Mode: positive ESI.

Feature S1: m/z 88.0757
strong (>30%): 70.0648 [C4H8N+ (loss of H2O)] 88.0754 [C4H10NO+ precursor]
medium (5-30%): 42.0337 [C2H4N+ (loss of C2H6O)] 44.0494 [C2H6N+ (loss of C2H4O)] 45.0333 [C2H5O+ (loss of C2H5N)]
Result: Likely formula C4H9NO ([M+H]+, ion C4H10NO+). Estimated probability 1.00. Eluted at 367 s. Energy setting: 35.
Possible structures (probability): 2-(1-Aziridinyl)ethanol, OCCN1CC1 as [M+H]+ (0.27); 2-(ethylideneamino)ethanol, CC=NCCO as [M+H]+ (0.04); Diethanolamine, OCCNCCO as [M+H-H2O]+ (0.04); Morpholine, C1COCCN1 as [M+H]+ (0.04); none of these (0.61)

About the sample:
Organism: Homo sapiens
Acquired on: Thermo Orbitrap Fusion Lumos Tribrid
Study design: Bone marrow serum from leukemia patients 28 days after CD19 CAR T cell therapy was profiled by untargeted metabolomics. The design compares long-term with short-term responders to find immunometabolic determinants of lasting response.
Treatment: CD19 CAR T cell therapy
Method: HILIC positive
Time: day 28 after CAR T infusion
Clinical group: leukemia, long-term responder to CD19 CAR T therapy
Material: bone marrow serum
Project: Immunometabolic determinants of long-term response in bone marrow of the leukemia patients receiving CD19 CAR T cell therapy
